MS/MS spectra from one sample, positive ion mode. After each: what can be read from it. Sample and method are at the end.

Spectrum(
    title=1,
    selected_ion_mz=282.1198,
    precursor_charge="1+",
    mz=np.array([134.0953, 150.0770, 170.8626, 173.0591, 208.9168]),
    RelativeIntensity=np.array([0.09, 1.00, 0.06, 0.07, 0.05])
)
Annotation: Composition C11H16N5O4+; not identified further. It comes off at 3.2 min.
Peaks:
  134.0953 C9H12N+ loss of C2H4N4O4
  150.0770 C6H8N5+ loss of C5H8O4

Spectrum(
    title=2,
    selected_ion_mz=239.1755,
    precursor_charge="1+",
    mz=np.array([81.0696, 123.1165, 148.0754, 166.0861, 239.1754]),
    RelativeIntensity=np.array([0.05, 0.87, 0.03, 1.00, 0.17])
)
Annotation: Ion C13H23N2O2+, likely [M+H]+ of C13H22N2O2; structure open. It comes off at 3.5 min.
Possible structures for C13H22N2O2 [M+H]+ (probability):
  1-(2,2,6,6-tetramethylpiperidin-4-yl)pyrrolidine-2,5-dione, CC1(C)CC(N2C(=O)CCC2=O)CC(C)(C)N1: 49%
  1-(2,2,6,6-tetramethylpiperidin-4-yl)pyrrolidine-2,4-dione, CC1(C)CC(N2CC(=O)CC2=O)CC(C)(C)N1: 12%
  3-(2,2,6,6-tetramethylpiperidin-4-yl)pyrrolidine-2,5-dione, CC1(C)CC(C2CC(=O)NC2=O)CC(C)(C)N1: 4%
  not listed: 35%
Peaks:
  81.0696 C6H9+ loss of C7H14N2O2
  123.1165 C9H15+ loss of C4H8N2O2
  166.0861 C9H12NO2+ loss of C4H11N
  239.1754 C13H23N2O2+ (precursor)

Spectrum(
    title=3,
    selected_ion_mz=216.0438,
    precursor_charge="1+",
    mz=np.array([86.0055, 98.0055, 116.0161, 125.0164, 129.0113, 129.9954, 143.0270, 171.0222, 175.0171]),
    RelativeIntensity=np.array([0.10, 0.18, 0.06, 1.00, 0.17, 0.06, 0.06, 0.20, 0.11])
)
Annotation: Ion C7H10N3O3S+, likely [M+H]+ of C7H9N3O3S; structure open. It comes off at 3.5 min.
Possible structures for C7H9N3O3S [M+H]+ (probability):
  2-(2-acetamido-1,3-thiazol-4-yl)-2-aminoacetic acid, CC(=O)Nc1nc(C(N)C(=O)O)cs1: 6%
  NC(=O)CNc1nc(CC(=O)O)cs1: 6%
  not listed: 88%
Peaks:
  86.0055 C3H4NS+ loss of C4H6N2O3
  98.0055 C4H4NS+ loss of C3H6N2O3
  116.0161 C4H6NOS+ loss of C3H4N2O2
  125.0164 C5H5N2S+ loss of C2H5NO3
  129.0113 C4H5N2OS+ loss of C3H5NO2
  129.9954 C4H4NO2S+ loss of C3H6N2O
  143.0270 C5H7N2OS+ loss of C2H3NO2
  171.0222 C6H7N2O2S+ loss of CH3NO
  175.0171 C5H7N2O3S+ loss of C2H3N

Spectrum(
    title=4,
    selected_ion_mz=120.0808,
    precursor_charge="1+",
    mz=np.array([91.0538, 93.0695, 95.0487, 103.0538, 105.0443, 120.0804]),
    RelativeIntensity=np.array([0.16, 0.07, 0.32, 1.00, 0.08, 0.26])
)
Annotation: Composition C8H10N+; not identified further. It comes off at 3.7 min.
Peaks:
  91.0538 C7H7+ loss of CH3N
  93.0695 C7H9+ loss of HCN
  103.0538 C8H7+ loss of NH3
  120.0804 C8H10N+ (precursor)

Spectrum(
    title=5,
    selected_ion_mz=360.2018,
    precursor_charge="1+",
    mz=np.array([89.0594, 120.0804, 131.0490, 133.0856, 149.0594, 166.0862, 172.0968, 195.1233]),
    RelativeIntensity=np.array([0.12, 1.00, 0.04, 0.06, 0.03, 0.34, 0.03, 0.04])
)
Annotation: The ion is best explained as C17H30NO7+. It comes off at 3.7 min.
Peaks:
  89.0594 C4H9O2+
  131.0490 C9H7O+
  133.0856 C6H13O3+
  166.0862 C9H12NO2+ loss of C8H18O5

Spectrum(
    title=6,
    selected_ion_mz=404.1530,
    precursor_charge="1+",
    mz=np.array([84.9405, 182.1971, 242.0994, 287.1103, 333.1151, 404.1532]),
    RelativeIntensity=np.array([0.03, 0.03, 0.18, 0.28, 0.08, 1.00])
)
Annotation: Ion C15H27NNaO10+, likely [M+Na]+ of C15H27NO10; structure open. It comes off at 3.7 min.
Possible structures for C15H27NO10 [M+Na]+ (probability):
  CC(C)(COC1OC(CO)C(O)C(O)C1O)C(O)C(=O)NCCC(=O)O: 19%
  not listed: 81%
Peaks:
  242.0994 C9H17NNaO5+ loss of C6H10O5
  287.1103 C11H20NaO7+ loss of C4H7NO3
  333.1151 C12H22NaO9+ loss of C3H5NO
  404.1532 C15H27NNaO10+ (precursor)

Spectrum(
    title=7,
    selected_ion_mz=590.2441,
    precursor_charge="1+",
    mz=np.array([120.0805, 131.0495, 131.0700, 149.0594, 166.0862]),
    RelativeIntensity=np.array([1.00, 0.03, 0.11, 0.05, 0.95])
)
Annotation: Composition C26H40NO14+; not identified further. Likely class: Carboxylic acids and derivatives. It comes off at 3.7 min.
Peaks:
  120.0805 C8H10N+
  131.0700 C6H11O3+
  149.0594 C9H9O2+
  166.0862 C9H12NO2+

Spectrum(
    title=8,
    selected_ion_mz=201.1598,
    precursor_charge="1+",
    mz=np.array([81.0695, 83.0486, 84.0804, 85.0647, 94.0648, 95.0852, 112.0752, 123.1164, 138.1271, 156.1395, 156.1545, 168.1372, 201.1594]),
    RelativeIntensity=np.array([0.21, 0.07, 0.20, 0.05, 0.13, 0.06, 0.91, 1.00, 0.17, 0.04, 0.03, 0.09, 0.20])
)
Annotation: Composition C10H21N2O2+; not identified further. It comes off at 3.8 min.
Peaks:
  81.0695 C6H9+ loss of C4H12N2O2
  83.0486 C5H7O+ loss of C5H14N2O
  84.0804 C5H10N+ loss of C5H11NO2
  85.0647 C5H9O+ loss of C5H12N2O
  94.0648 C6H8N+ loss of C4H13NO2
  95.0852 C7H11+ loss of C3H10N2O2
  112.0752 C6H10NO+ loss of C4H11NO
  123.1164 C9H15+ loss of CH6N2O2
  138.1271 C9H16N+ loss of CH5NO2
  201.1594 C10H21N2O2+ (precursor)

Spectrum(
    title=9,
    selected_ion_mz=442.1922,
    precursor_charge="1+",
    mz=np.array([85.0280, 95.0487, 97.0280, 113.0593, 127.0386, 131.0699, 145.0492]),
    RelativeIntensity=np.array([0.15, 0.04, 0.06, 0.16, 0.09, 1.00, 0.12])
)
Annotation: Ion C17H32NO12+, likely [M+NH4]+ of C17H28O12; structure open. It comes off at 3.9 min.
Peaks:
  85.0280 C4H5O2+
  97.0280 C5H5O2+
  113.0593 C6H9O2+
  127.0386 C6H7O3+
  131.0699 C6H11O3+
  145.0492 C6H9O4+

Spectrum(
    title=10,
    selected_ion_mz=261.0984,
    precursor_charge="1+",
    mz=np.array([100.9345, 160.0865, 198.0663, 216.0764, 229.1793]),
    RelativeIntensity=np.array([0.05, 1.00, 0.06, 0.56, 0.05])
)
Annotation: Ion C12H13N4O3+, likely [M+H]+ of C12H12N4O3; structure open. It comes off at 3.9 min.
Peaks:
  160.0865 C9H10N3+ loss of C3H3NO3
  198.0663 C11H8N3O+ loss of CH5NO2
  216.0764 C11H10N3O2+ loss of CH3NO

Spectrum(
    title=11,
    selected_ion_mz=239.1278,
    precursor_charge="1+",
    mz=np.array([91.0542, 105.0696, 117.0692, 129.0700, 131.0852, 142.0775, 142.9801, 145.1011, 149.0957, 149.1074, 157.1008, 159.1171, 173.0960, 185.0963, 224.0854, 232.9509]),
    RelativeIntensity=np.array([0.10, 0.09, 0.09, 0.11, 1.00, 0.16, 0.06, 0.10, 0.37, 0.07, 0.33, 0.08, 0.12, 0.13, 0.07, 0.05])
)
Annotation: Composition C13H19O4+; not identified further. It comes off at 4.3 min.
Peaks:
  91.0542 C7H7+ loss of C6H12O4
  105.0696 C8H9+ loss of C5H10O4
  117.0692 C9H9+ loss of C4H10O4
  129.0700 C10H9+ loss of C3H10O4
  131.0852 C10H11+ loss of C3H8O4
  142.0775 C11H10+•
  145.1011 C11H13+ loss of C2H6O4
  149.0957 C10H13O+ loss of C3H6O3
  157.1008 C12H13+ loss of CH6O4
  159.1171 C12H15+ loss of CH4O4
  173.0960 C12H13O+ loss of CH6O3
  185.0963 C13H13O+ loss of 3 H2O

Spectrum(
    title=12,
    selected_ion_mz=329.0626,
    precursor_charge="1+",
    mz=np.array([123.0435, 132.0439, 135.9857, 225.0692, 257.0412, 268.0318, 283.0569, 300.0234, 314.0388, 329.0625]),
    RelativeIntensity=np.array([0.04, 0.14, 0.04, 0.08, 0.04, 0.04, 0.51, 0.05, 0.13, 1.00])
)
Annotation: Best formula C13H16N2O4S2 as [M+H]+; not identified further. It comes off at 4.4 min.
Peaks:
  123.0435 C7H7O2+
  132.0439 C8H6NO+ loss of C5H11NO3S2
  225.0692 C10H13N2O2S+ loss of C3H4O2S
  257.0412 C10H13N2O2S2+ loss of C3H4O2
  283.0569 C12H15N2O2S2+ loss of CH2O2
  300.0234 C11H12N2O4S2+•
  314.0388 C12H14N2O4S2+•
  329.0625 C13H17N2O4S2+ (precursor)

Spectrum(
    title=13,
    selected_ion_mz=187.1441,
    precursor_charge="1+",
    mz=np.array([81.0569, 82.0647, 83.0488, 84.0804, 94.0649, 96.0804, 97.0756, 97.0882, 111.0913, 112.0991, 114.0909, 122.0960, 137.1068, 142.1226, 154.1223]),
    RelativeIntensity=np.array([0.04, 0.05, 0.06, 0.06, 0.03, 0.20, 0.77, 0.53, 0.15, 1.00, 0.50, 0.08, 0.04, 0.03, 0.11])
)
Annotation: Ion C9H19N2O2+, likely [M+H]+ of C9H18N2O2; structure open. It comes off at 4.5 min.
Peaks:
  82.0647 C5H8N+ loss of C4H11NO2
  83.0488 C5H7O+ loss of C4H12N2O
  84.0804 C5H10N+ loss of C4H9NO2
  96.0804 C6H10N+ loss of C3H9NO2
  97.0756 C5H9N2+ loss of C4H10O2
  111.0913 C6H11N2+ loss of C3H8O2
  114.0909 C6H12NO+ loss of C3H7NO
  122.0960 C8H12N+ loss of CH7NO2

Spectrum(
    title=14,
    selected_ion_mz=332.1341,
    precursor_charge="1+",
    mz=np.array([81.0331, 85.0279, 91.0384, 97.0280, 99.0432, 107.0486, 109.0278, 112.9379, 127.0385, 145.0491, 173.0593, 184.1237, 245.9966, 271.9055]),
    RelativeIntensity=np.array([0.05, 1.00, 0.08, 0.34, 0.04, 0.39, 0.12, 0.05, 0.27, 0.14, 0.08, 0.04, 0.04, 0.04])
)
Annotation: Composition C14H22NO8+; not identified further. Likely class: Organooxygen compounds. It comes off at 4.6 min.
Peaks:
  81.0331 C5H5O+
  85.0279 C4H5O2+
  91.0384 C3H7O3+
  97.0280 C5H5O2+
  99.0432 C5H7O2+
  107.0486 C7H7O+
  109.0278 C6H5O2+
  127.0385 C6H7O3+
  145.0491 C6H9O4+ loss of C8H13NO4
  173.0593 C11H9O2+ loss of C3H13NO6

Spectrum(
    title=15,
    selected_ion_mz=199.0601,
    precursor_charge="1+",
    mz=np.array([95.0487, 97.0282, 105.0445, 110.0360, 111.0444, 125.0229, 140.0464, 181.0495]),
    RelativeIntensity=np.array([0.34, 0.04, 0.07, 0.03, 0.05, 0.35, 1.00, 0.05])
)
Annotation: Formula C9H10O5, ion [M+H]+. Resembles Syringic acid (COc1cc(C(=O)O)cc(OC)c1O) but not peak for peak; possibly an isomer. Class: Benzene and substituted derivatives. It comes off at 4.7 min.
Peaks:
  95.0487 C6H7O+ loss of C3H4O4
  97.0282 C5H5O2+ loss of C4H6O3
  111.0444 C6H7O2+ loss of C3H4O3
  125.0229 C6H5O3+ loss of C3H6O2
  140.0464 C7H8O3+•
  181.0495 C9H9O4+ loss of H2O

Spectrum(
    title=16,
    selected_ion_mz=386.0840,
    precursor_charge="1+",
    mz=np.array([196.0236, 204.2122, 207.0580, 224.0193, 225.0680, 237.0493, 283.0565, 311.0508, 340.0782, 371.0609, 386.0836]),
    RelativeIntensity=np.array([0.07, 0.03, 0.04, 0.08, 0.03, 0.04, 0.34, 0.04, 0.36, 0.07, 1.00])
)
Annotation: Level 4: C15H19N3O5S2 | [M+H]+. It comes off at 5.0 min.
Peaks:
  207.0580 C10H11N2OS+ loss of C5H9NO4S
  224.0193 C10H10NOS2+ loss of C5H10N2O4
  225.0680 C10H13N2O2S+ loss of C5H7NO3S
  237.0493 C10H9N2O5+ loss of C5H11NS2
  283.0565 C12H15N2O2S2+ loss of C3H5NO3
  311.0508 C13H15N2O3S2+ loss of C2H5NO2
  340.0782 C14H18N3O3S2+ loss of CH2O2
  386.0836 C15H20N3O5S2+ (precursor)

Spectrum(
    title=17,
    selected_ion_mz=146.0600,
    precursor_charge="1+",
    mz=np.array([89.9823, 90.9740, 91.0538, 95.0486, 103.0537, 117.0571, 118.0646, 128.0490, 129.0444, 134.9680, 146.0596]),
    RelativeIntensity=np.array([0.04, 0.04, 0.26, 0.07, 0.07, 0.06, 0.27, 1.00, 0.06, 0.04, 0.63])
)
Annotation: Composition C9H8NO+; not identified further. Likely class: Isoquinolines and derivatives. May be an in-source fragment. It comes off at 5.4 min.
Peaks:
  91.0538 C7H7+ loss of C2HNO
  103.0537 C8H7+ loss of HNCO
  118.0646 C8H8N+ loss of CO
  128.0490 C9H6N+ loss of H2O
  146.0596 C9H8NO+ (precursor)

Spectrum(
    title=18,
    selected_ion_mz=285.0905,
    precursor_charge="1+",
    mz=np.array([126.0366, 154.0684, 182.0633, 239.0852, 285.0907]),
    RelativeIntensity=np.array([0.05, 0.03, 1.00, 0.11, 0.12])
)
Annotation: Ion C12H17N2O4S+, likely [M+H]+ of C12H16N2O4S; structure open. It comes off at 5.5 min.
Peaks:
  126.0366 C6H8NS+ loss of C6H9NO4
  182.0633 C9H12NOS+ loss of C3H5NO3
  285.0907 C12H17N2O4S+ (precursor)

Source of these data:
Species: Sorghum bicolor
Mass spectrometer: Orbitrap Fusion
This injection: material: root; method: HSS T3 reversed-phase LC, positive ESI, Orbitrap Fusion; strain: accession PI56
Study: Sorghum Root Metabolomics
